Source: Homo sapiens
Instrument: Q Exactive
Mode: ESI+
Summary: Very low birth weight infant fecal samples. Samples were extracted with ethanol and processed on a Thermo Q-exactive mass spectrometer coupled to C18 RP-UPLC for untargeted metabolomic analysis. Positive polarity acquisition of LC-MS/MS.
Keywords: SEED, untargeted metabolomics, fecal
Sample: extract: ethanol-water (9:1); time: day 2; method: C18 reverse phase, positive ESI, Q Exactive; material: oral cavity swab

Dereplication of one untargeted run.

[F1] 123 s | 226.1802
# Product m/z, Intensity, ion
71.049, 17.86, C4H7O+
98.060, 43.87, 
99.044, 18.79, C5H7O2+
99.080, 13.71, C6H11O+
109.101, 15.61, C8H13+
116.071, 75.00, 
123.080, 43.55, 
125.096, 13.81, 
133.101, 15.44, 
149.096, 25.46, 
151.112, 28.05, C10H15O+ loss of C3H9NO
167.107, 10.74, C10H15O2+ loss of C3H9N
209.154, 22.62, C13H21O2+ loss of NH3
226.180, 100.00, precursor
The ion is C13H24NO2+.

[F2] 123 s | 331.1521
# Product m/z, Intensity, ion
137.060, 56.35, C8H9O2+
149.060, 36.79, C9H9O2+
151.039, 14.87, C8H7O3+
151.076, 100.00, C9H11O2+
163.075, 23.61, C10H11O2+
189.091, 32.23, C12H13O2+
195.081, 12.76, C14H11O+
209.117, 20.68, C12H17O3+
227.107, 30.35, C15H15O2+
253.086, 14.12, C16H13O3+ loss of C3H10O2
253.122, 13.40, C17H17O2+ loss of C2H6O3
255.101, 26.42, C16H15O3+ loss of C3H8O2
285.112, 15.73, C17H17O4+ loss of C2H6O
287.127, 29.32, C17H19O4+ loss of C2H4O
C19H23O5+; most likely C19H22O5 as [M+H]+. No structure assigned.

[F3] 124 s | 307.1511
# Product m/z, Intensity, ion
59.050, 6.98, C3H7O+
81.070, 3.39, C6H9+
99.044, 5.64, C5H7O2+
109.065, 3.59, C7H9O+
116.107, 5.04, 
123.081, 3.02, 
123.117, 4.15, C9H15+
127.039, 3.13, C6H7O3+
167.068, 9.83, C7H12NaO3+
181.050, 13.81, C9H9O4+
200.146, 7.23, 
202.107, 2.96, 
289.141, 5.18, C15H22NaO4+ loss of H2O
307.151, 100.00, precursor
C15H24NaO5+; most likely C15H24O5 as [M+Na]+. No structure assigned.

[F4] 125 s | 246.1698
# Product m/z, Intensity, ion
55.055, 17.87, C4H7+
57.034, 13.07, C3H5O+
67.055, 11.94, C5H7+
83.086, 21.24, C6H11+
95.085, 23.56, C7H11+
97.101, 66.36, C7H13+
107.085, 19.89, C8H11+
125.060, 25.90, C7H9O2+
125.096, 73.68, 
165.127, 13.61, C11H17O+ loss of CH7NO3
189.112, 44.41, C9H17O4+ loss of C3H7N
193.122, 45.34, C12H17O2+ loss of 2 H2O + NH3
211.133, 100.00, C12H19O3+ loss of H2O + NH3
212.136, 14.54, 
C12H24NO4+; most likely C12H20O4 as [M+NH4]+. No structure assigned.

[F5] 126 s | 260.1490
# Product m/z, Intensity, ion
95.085, 9.84, C7H11+
99.044, 23.82, C5H7O2+
119.086, 19.15, C9H11+
123.080, 29.76, 
125.096, 22.12, 
143.107, 52.73, C8H15O2+
147.080, 12.17, C10H11O+
165.091, 29.17, C10H13O2+ loss of C2H9NO3
179.107, 9.50, C11H15O2+ loss of CH7NO3
183.102, 100.00, C10H15O3+ loss of C2H7NO2
184.105, 12.79, 
207.102, 33.64, C12H15O3+ loss of 2 H2O + NH3
207.138, 14.50, 
243.122, 28.10, C12H19O5+ loss of NH3
The ion is C12H22NO5+.

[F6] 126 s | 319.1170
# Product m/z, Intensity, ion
99.044, 13.85, C5H7O2+
101.060, 9.96, C5H9O2+
109.065, 6.59, C7H9O+
121.101, 8.31, 
125.096, 7.28, 
137.060, 6.98, C8H9O2+
149.060, 32.84, C9H9O2+
151.039, 61.28, C8H7O3+
177.055, 100.00, C10H9O3+
178.058, 11.68, 
241.086, 6.94, C15H13O3+ loss of C2H6O3
265.143, 28.91, 
273.112, 11.32, C16H17O4+ loss of CH2O2
283.153, 7.08, 
C17H19O6+; most likely C17H18O6 as [M+H]+. No structure assigned.

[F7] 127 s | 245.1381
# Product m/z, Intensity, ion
55.055, 17.44, C4H7+
57.034, 13.81, C3H5O+
83.086, 21.88, C6H11+
95.085, 15.55, C7H11+
97.101, 81.20, C7H13+
107.085, 22.00, C8H11+
125.060, 15.98, C7H9O2+
125.096, 100.00, 
171.102, 20.47, C9H15O3+ loss of C3H6O2
189.112, 70.70, C9H17O4+ loss of C3H4O
193.122, 30.25, 
211.133, 76.12, 
227.128, 17.99, C12H19O4+ loss of H2O
245.138, 55.57, precursor
The ion is C12H21O5+.

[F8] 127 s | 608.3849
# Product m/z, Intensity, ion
73.065, 1.81, C4H9O+
87.044, 11.98, C4H7O2+
89.060, 100.00, C4H9O2+
90.063, 3.31, 
131.070, 4.46, 
133.086, 58.94, 
134.089, 2.94, 
175.097, 1.91, 
177.112, 15.14, C8H17O4+
221.139, 2.49, C10H21O5+
267.156, 2.07, 
307.151, 1.85, 
323.146, 2.06, 
447.348, 1.91, 
[M+NH4]+ of C26H54O14. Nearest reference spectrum HO-PEG13-OH, OCCOCCOCCOCCOCCOCCOCCOCCOCCOCCOCCOCCOCCO; the fit is partial, so an isomer is as likely.

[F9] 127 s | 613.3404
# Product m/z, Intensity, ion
116.107, 11.11, 
137.060, 7.34, C8H9O2+
149.059, 4.96, C9H9O2+
151.039, 6.01, C8H7O3+
161.060, 3.11, C10H9O2+
167.071, 10.58, C9H11O3+
181.050, 19.63, C9H9O4+
205.047, 6.83, 
207.065, 7.40, C11H11O4+
219.102, 5.27, C13H15O3+
249.112, 26.54, C14H17O4+
267.156, 14.28, 
369.226, 9.03, 
613.340, 100.00, precursor
[M+Na]+ of C26H54O14: HO-PEG13-OH, OCCOCCOCCOCCOCCOCCOCCOCCOCCOCCOCCOCCOCCO. Another ion of the same compound would help confirm this.

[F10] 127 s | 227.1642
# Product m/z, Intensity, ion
71.049, 22.85, C4H7O+
93.070, 11.54, C7H9+
99.044, 14.48, C5H7O2+
99.080, 21.19, 
109.101, 100.00, C8H13+
123.080, 30.69, 
127.075, 10.90, C7H11O2+
127.112, 31.18, C8H15O+
133.101, 12.29, 
149.133, 11.78, C11H17+ loss of C2H6O3
151.112, 54.10, C10H15O+ loss of C3H8O2
169.122, 10.57, C10H17O2+ loss of C3H6O
191.143, 13.70, C13H19O+ loss of 2 H2O
209.154, 25.15, C13H21O2+ loss of H2O
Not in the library, but it fragments like 7-methylidene-10-oxo-4-propan-2-ylundec-5-enoic acid (C=C(C=CC(CCC(=O)O)C(C)C)CCC(C)=O) offset by -26.0157 = -C2H2. Likely C13H22O3, observed as [M+H]+. Treat the relationship as a lead only.

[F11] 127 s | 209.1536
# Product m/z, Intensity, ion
71.049, 39.06, C4H7O+
93.070, 19.18, C7H9+
99.044, 33.01, C5H7O2+
99.080, 21.78, C6H11O+
107.086, 19.81, C8H11+
109.101, 38.48, C8H13+
121.101, 18.77, 
123.080, 82.62, 
133.101, 29.42, 
149.133, 20.34, C11H17+ loss of C2H4O2
151.112, 100.00, C10H15O+ loss of C3H6O
173.133, 18.13, C13H17+ loss of 2 H2O
191.143, 21.59, C13H19O+ loss of H2O
209.154, 40.75, precursor
The ion is C13H21O2+.

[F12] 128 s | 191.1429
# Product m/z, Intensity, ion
105.070, 22.36, C8H9+ loss of C5H10O
107.085, 22.86, C8H11+ loss of C5H8O
109.101, 21.09, C8H13+ loss of C5H6O
119.086, 18.70, C9H11+ loss of C4H8O
121.101, 18.03, 
131.086, 36.11, C10H11+ loss of C3H8O
133.101, 74.66, 
135.080, 39.16, 
145.101, 21.06, C11H13+ loss of C2H6O
147.117, 14.33, C11H15+ loss of C2H4O
149.096, 14.86, 
149.132, 19.73, C11H17+ loss of C2H2O
173.132, 63.23, C13H17+ loss of H2O
191.143, 100.00, precursor
The ion is C13H19O+.

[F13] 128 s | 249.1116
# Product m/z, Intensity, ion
129.070, 7.89, C10H9+
131.086, 13.88, C10H11+
157.065, 5.80, C11H9O+ loss of C3H8O3
159.080, 26.42, C11H11O+ loss of C3H6O3
161.096, 8.23, C11H13O+ loss of C3H4O3
167.107, 7.45, C10H15O2+ loss of C4H2O2
171.080, 5.54, C12H11O+ loss of C2H6O3
187.075, 19.82, C12H11O2+ loss of C2H6O2
189.091, 11.13, C12H13O2+ loss of C2H4O2
204.078, 10.69, C12H12O3+•
216.078, 3.91, C13H12O3+•
221.117, 3.77, C13H17O3+ loss of CO
231.102, 7.73, C14H15O3+ loss of H2O
249.112, 100.00, precursor
The ion is C14H17O4+.

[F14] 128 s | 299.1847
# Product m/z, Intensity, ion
71.049, 51.81, C4H7O+
95.049, 53.52, C6H7O+
99.044, 73.10, C5H7O2+
107.086, 37.89, C8H11+
109.065, 41.02, C7H9O+
123.080, 63.57, 
125.096, 38.87, 
127.112, 100.00, C8H15O+
135.080, 43.97, 
155.107, 68.36, C9H15O2+
183.102, 52.73, C10H15O3+
195.102, 79.05, C11H15O3+
263.164, 53.52, C16H23O3+ loss of 2 H2O
265.143, 60.69, C15H21O4+ loss of CH6O
The ion is C16H27O5+. Another ion of the same compound would help confirm this.

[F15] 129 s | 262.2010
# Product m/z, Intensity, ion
71.049, 18.08, C4H7O+
97.101, 40.11, C7H13+
109.101, 87.65, C8H13+
123.080, 23.25, 
125.096, 53.52, 
127.112, 92.04, C8H15O+
151.112, 42.07, C10H15O+
189.112, 36.23, C9H17O4+ loss of C4H11N
191.143, 21.00, C13H19O+ loss of H9NO3
209.154, 73.44, C13H21O2+ loss of 2 H2O + NH3
227.129, 41.70, 
227.164, 100.00, C13H23O3+ loss of H2O + NH3
228.168, 15.99, 
245.138, 20.96, 
C13H28NO4+; most likely C13H24O4 as [M+NH4]+. No structure assigned.
Possible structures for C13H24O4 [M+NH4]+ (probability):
CC(=O)CCC(O)C1(C)CCC(C(C)(C)O)O1 (11%)
other (89%)

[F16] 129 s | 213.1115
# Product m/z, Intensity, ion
93.070, 32.32, C7H9+
95.086, 34.16, C7H11+
107.086, 47.63, C8H11+
119.086, 69.63, C9H11+ loss of C2H6O4
125.060, 61.72, C7H9O2+ loss of C4H8O2
133.101, 60.06, 
135.080, 39.43, 
149.096, 47.02, 
151.112, 36.16, C10H15O+ loss of CH2O3
153.091, 63.62, C9H13O2+ loss of C2H4O2
167.070, 32.62, C9H11O3+ loss of C2H6O
167.107, 100.00, C10H15O2+ loss of CH2O2
179.107, 80.42, 
195.102, 39.60, C11H15O3+ loss of H2O
The ion is C11H17O4+.

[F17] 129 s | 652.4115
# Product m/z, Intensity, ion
73.065, 2.13, C4H9O+
87.044, 15.12, C4H7O2+
89.060, 100.00, C4H9O2+
90.063, 3.86, 
107.070, 2.34, 
117.091, 1.60, C6H13O2+
131.070, 3.72, C6H11O3+
133.086, 56.01, 
134.089, 3.45, 
175.097, 2.63, C8H15O4+
177.112, 14.53, C8H17O4+
221.138, 1.64, C10H21O5+
391.175, 1.44, 
447.347, 2.83, 
Tentative: HO-PEG14-OH (C28H58O15, [M+NH4]+), OCCOCCOCCOCCOCCOCCOCCOCCOCCOCCOCCOCCOCCOCCO, or a close isomer.

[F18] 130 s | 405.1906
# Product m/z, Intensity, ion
107.049, 5.75, C7H7O+
131.049, 6.29, C9H7O+
133.065, 4.22, C9H9O+
137.060, 2.78, 
151.076, 3.40, 
161.060, 8.87, C10H9O2+
163.075, 18.10, C10H11O2+
167.070, 100.00, C9H11O3+
168.074, 9.10, 
177.091, 2.61, 
179.070, 2.85, 
181.086, 5.76, C10H13O3+
193.086, 20.73, C11H13O3+
355.154, 2.73, 
The ion is C22H29O7+.

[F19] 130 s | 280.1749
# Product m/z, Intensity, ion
55.055, 6.05, C4H7+
83.086, 9.37, C6H11+
97.101, 35.72, C7H13+
99.044, 6.39, C5H7O2+
107.086, 10.02, C8H11+
125.096, 57.81, 
135.080, 6.71, 
171.102, 21.08, C9H15O3+
189.112, 61.38, C9H17O4+ loss of C3H9NO2
190.115, 6.19, 
227.128, 100.00, C12H19O4+ loss of 2 H2O + NH3
228.131, 14.65, 
245.138, 77.20, C12H21O5+ loss of H2O + NH3
246.142, 11.32, 
C12H26NO6+; most likely C12H22O6 as [M+NH4]+. No structure assigned.

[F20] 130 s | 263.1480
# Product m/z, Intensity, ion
55.055, 13.24, C4H7+
67.055, 10.94, C5H7+
83.086, 21.44, C6H11+
97.101, 73.68, C7H13+
107.085, 20.02, C8H11+
125.096, 100.00, 
135.080, 10.02, 
171.101, 20.69, C9H15O3+ loss of C3H8O3
189.112, 73.54, C9H17O4+ loss of C3H6O2
209.154, 22.99, 
227.128, 79.64, C12H19O4+ loss of 2 H2O
227.161, 11.61, 
228.131, 11.88, 
245.138, 44.92, C12H21O5+ loss of H2O
Level 3: C12H22O6 | [M+H]+ | MG 9:1;O2 or isomer.
